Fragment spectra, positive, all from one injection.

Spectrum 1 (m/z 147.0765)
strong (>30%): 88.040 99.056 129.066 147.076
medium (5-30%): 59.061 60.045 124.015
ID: Likely formula C5H10N2O3 ([M+H]+, ion C5H11N2O3+). RT 2.8 min.

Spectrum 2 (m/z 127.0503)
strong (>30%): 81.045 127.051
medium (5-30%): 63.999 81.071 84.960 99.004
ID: Likely formula C5H6N2O2 ([M+H]+, ion C5H7N2O2+). RT 3.1 min.
Candidates for C5H6N2O2 [M+H]+, with the chance of each: 43% 4-imidazoleacetic acid, O=C(O)Cc1cnc[nH]1; 12% 1-Imidazoleacetic acid, O=C(O)Cn1ccnc1; 45% other

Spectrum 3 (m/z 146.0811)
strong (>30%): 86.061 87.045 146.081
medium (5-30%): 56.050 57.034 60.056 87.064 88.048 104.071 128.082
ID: Peaks explained: 87.045 C4H7O2+, 86.061 C4H8NO+, 57.034 C3H5O+. The ion is C6H12NO3+. Likely class: Carboxylic acids and derivatives. RT 3.2 min.

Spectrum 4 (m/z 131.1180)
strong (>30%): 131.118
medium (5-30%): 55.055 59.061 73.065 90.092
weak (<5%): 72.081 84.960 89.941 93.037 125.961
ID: Main product ions: 73.065 C4H9O+, 59.061 C2H7N2+, 55.055 C4H7+. The ion is C6H15N2O+. RT 3.2 min.

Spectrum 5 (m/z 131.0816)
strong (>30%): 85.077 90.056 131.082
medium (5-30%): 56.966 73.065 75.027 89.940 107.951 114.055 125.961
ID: Main product ions: 114.055 C5H8NO2+, 90.056 C3H8NO2+, 85.077 C4H9N2+, 73.065 C4H9O+. The ion is C5H11N2O2+. Likely class: Carboxylic acids and derivatives. RT 3.3 min.

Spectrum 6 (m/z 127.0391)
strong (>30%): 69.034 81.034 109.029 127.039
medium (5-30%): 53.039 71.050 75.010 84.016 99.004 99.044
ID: Main product ions: 109.029 C6H5O2+, 81.034 C5H5O+, 69.034 C4H5O+. The ion is C6H7O3+. RT 3.4 min.

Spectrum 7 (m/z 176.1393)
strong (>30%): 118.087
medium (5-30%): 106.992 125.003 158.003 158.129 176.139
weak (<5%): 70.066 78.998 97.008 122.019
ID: The ion is C7H18N3O2+. Another ion of the same compound would help confirm this. RT 3.4 min.

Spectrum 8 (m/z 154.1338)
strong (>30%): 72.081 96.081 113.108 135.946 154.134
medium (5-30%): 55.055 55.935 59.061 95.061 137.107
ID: Fragments: 113.108 C6H13N2+, 72.081 C4H10N+. The ion is C8H16N3+. RT 3.4 min.

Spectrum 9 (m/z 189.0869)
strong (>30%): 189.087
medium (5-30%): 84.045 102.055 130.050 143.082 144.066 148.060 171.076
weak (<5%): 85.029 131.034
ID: Main product ions: 130.050 C5H8NO3+, 102.055 C4H8NO2+, 84.045 C4H6NO+. Likely formula C7H12N2O4 ([M+H]+, ion C7H13N2O4+). Likely class: Carboxylic acids and derivatives. RT 3.4 min.
Candidates for C7H12N2O4 [M+H]+, with the chance of each: 44% 2-(1-aminoethylideneamino)pentanedioic acid, CC(N)=NC(CCC(=O)O)C(=O)O; 6% 2-(ethyldiazenyl)pentanedioic acid, CCN=NC(CCC(=O)O)C(=O)O; 5% 2-(methyliminomethylamino)pentanedioic acid, CN=CNC(CCC(=O)O)C(=O)O; 45% other

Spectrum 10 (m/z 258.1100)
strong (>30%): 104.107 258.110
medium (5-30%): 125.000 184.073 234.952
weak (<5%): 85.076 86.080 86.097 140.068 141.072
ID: Neutral losses: C3H6O2 (methyl acetate or propionic acid) to 184.073. Marker ions: 184.073 phosphocholine head group, 104.107 choline. [M+H]+, C8H20NO6P, O(CC(O)CO)P(=O)([O-])OCC[N+](C)(C)C, Glycero-3-phosphocholine [level 2]. Belongs to Lipids and lipid-like molecules / Glycerophospholipids. RT 3.4 min.

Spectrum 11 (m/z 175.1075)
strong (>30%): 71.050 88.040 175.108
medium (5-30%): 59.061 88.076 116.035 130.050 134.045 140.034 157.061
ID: Fragment formulas: 88.040 C3H6NO2+, 71.050 C4H7O+. Likely formula C7H14N2O3 ([M+H]+, ion C7H15N2O3+). RT 3.4 min.

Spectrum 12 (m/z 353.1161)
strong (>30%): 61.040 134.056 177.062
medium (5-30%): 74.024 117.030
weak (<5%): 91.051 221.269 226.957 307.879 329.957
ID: Fragments: 177.062 C4H9N4O4+, 134.056 C3H8N3O3+. The ion is C8H17N8O8+. Likely class: Carboxylic acids and derivatives. RT 3.6 min.

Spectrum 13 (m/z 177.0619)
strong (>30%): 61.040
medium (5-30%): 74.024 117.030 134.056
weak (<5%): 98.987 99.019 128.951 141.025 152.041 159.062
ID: Peaks explained: 117.030 C3H5N2O3+, 74.024 C2H4NO2+. Allantoic acid, NC(=O)NC(NC(N)=O)C(=O)O; C4H8N4O4, [M+H]+. No standard was run. Likely class: Carboxylic acids and derivatives. RT 3.6 min.
Candidates for C4H8N4O4 [M+H]+, with the chance of each: 90% Allantoic acid, NC(=O)NC(NC(N)=O)C(=O)O; 10% other

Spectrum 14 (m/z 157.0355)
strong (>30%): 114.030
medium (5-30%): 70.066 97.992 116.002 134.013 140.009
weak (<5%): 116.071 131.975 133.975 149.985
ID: Peaks explained: 140.009 C4H2N3O3+, 114.030 C3H4N3O2+. Likely formula C4H4N4O3 ([M+H]+, ion C4H5N4O3+). RT 3.7 min.
Candidates for C4H4N4O3 [M+H]+, with the chance of each: 17% (5-hydroxy-2-oxoimidazol-4-yl)urea, NC(=O)NC1=NC(=O)NC1=O; 83% other

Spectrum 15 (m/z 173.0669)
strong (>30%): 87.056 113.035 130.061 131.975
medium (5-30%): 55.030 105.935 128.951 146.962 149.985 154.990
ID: Fragment formulas: 130.061 C4H8N3O2+, 113.035 C4H5N2O2+, 87.056 C3H7N2O+, 55.030 C2H3N2+. Likely formula C5H8N4O3 ([M+H]+, ion C5H9N4O3+). RT 3.8 min.

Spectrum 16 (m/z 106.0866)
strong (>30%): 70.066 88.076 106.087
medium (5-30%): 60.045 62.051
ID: The ion is C4H12NO2+. Likely class: Organonitrogen compounds. May be an in-source fragment. RT 3.9 min.

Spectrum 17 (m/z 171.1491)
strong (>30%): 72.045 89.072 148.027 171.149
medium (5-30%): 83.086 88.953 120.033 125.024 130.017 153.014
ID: Peaks explained: 89.072 C3H9N2O+, 83.086 C6H11+, 72.045 C3H6NO+. Likely formula C9H18N2O ([M+H]+, ion C9H19N2O+). RT 3.9 min.

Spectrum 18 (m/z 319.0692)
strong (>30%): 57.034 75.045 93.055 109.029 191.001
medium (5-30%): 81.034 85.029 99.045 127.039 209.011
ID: Fragment formulas: 191.001 C6H7O5S+, 93.055 C3H9O3+, 75.045 C3H7O2+, 57.034 C3H5O+. Likely formula C9H18O10S ([M+H]+, ion C9H19O10S+). Likely class: Glycerolipids. RT 4.0 min.
Candidates for C9H18O10S [M+H]+, with the chance of each: 48% O=S(=O)(O)CC1OC(OCC(O)CO)C(O)C(O)C1O; 12% O=S(=O)(O)CC1OC(OC(CO)CO)C(O)C(O)C1O; 40% other

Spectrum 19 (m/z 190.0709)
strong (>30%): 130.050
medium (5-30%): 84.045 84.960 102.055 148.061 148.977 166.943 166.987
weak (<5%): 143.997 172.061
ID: The ion is C7H12NO5+. Another ion of the same compound would help confirm this. RT 4.2 min.

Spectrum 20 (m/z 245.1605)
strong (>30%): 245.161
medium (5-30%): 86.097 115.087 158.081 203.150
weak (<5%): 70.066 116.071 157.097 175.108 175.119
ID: Likely formula C10H20N4O3 ([M+H]+, ion C10H21N4O3+). Likely class: Carboxylic acids and derivatives. RT 4.2 min.
Candidates for C10H20N4O3 [M+H]+, with the chance of each: 10% CC(=O)NC(CCCNC(=N)N(C)C)C(=O)O (in silico); 4% CN=C(NC)NCCCC(NC(C)=O)C(=O)O (in silico); 86% other

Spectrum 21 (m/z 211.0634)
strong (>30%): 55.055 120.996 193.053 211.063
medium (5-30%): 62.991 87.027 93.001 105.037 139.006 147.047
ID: Peaks explained: 193.053 C7H13O4S+, 120.996 C3H5O3S+, 55.055 C4H7+. Likely formula C7H14O5S ([M+H]+, ion C7H15O5S+). RT 4.2 min.

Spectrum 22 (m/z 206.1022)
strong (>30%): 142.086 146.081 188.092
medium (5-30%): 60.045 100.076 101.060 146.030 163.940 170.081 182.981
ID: Fragments: 188.092 C8H14NO4+, 146.081 C6H12NO3+, 142.086 C7H12NO2+. Likely formula C8H15NO5 ([M+H]+, ion C8H16NO5+). Likely class: Carboxylic acids and derivatives. RT 4.2 min.

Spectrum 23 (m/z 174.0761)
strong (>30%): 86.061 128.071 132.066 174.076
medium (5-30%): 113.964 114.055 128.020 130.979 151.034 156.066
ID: Assigned ions: 156.066 C7H10NO3+, 132.066 C5H10NO3+, 128.071 C6H10NO2+, 114.055 C5H8NO2+, 86.061 C4H8NO+. Tentative: Oxaceprol (C7H11NO4, [M+H]+), CC(=O)N1CC(O)CC1C(=O)O, or a close isomer. RT 4.2 min.

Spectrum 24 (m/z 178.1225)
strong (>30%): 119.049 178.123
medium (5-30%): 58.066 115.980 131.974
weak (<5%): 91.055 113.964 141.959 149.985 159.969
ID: Peaks explained: 119.049 C8H7O+, 58.066 C3H8N+. The ion is C11H16NO+. RT 5.8 min.
Candidates for C11H16NO [M]+, with the chance of each: 30% (2-formylphenyl)methyl-trimethylazanium, C[N+](C)(C)Cc1ccccc1C=O; 27% (3-formylphenyl)methyl-trimethylazanium, C[N+](C)(C)Cc1cccc(C=O)c1; 10% trimethyl(phenacyl)azanium, C[N+](C)(C)CC(=O)c1ccccc1; 8% (4-formylphenyl)methyl-trimethylazanium, C[N+](C)(C)Cc1ccc(C=O)cc1; 25% other

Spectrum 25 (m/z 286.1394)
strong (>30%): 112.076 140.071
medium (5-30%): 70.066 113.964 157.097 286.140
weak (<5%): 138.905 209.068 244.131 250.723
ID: Fragments: 140.071 C7H10NO2+, 112.076 C6H10NO+, 70.066 C4H8N+. Likely formula C12H19N3O5 ([M+H]+, ion C12H20N3O5+). Likely class: Carboxylic acids and derivatives. RT 5.9 min.
Candidates for C12H19N3O5 [M+H]+, with the chance of each: 15% CC(=O)N1CCCC1C(=O)NC(CCC(N)=O)C(=O)O (in silico); 85% other

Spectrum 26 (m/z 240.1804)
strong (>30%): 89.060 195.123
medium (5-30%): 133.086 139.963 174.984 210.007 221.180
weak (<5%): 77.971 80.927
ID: Fragment formulas: 195.123 C8H19O5+, 89.060 C4H9O2+. Likely formula C10H22O5 ([M+NH4]+, ion C10H26NO5+). Likely class: Organooxygen compounds. RT 6.3 min.
Candidates for C10H22O5 [M+NH4]+, with the chance of each: 54% 3,6,9,12-Tetraoxatetradecan-1-ol, CCOCCOCCOCCOCCO; 46% other

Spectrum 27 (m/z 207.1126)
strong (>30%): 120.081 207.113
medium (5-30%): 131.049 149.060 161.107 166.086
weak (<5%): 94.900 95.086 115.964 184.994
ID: Assigned ions: 161.107 C10H13N2+, 120.081 C8H10N+. Likely formula C11H14N2O2 ([M+H]+, ion C11H15N2O2+). RT 6.4 min.
Candidates for C11H14N2O2 [M+H]+, with the chance of each: 20% CC(=N)NC(Cc1ccccc1)C(=O)O (in silico); 80% other

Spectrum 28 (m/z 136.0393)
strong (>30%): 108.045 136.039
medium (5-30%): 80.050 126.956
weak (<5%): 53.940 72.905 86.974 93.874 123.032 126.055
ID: The ion is C7H6NO2+. Likely class: Benzene and substituted derivatives. May be an in-source fragment. RT 7.3 min.

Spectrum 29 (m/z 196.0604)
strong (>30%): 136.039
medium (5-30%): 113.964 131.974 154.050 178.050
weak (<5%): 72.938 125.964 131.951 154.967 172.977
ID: Fragments: 154.050 C7H8NO3+, 136.039 C7H6NO2+. Likely formula C9H9NO4 ([M+H]+, ion C9H10NO4+). Likely class: Benzene and substituted derivatives. RT 7.3 min.
Candidates for C9H9NO4 [M+H]+, with the chance of each: 33% 3-Acetamido-4-hydroxybenzoic acid, CC(=O)Nc1cc(C(=O)O)ccc1O; 4% 4-acetamido-3-hydroxybenzoic acid, CC(=O)Nc1ccc(C(=O)O)cc1O; 63% other

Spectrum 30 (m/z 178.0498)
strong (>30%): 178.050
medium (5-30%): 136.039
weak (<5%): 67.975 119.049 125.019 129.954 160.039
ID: Assigned ions: 160.039 C9H6NO2+, 136.039 C7H6NO2+, 119.049 C8H7O+. Likely formula C9H7NO3 ([M+H]+, ion C9H8NO3+). RT 7.4 min.
Candidates, with the chance of each: 15% 2-hydroxy-5H-1,5-benzoxazepin-4-one, O=C1C=C(O)Oc2ccccc2N1 as [M+H]+; 5% N-Acetyl Mesalazine, CC(=O)Nc1ccc(O)c(C(=O)O)c1 as [M+H-H2O]+; 80% other

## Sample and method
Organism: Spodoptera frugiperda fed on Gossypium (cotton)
Acquired on: Q Exactive
Preparation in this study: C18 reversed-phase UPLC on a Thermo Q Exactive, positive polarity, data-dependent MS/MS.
Material: larval faeces
Method: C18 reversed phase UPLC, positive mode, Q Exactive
Data set: Massive Cotton pos gutcontent faeces
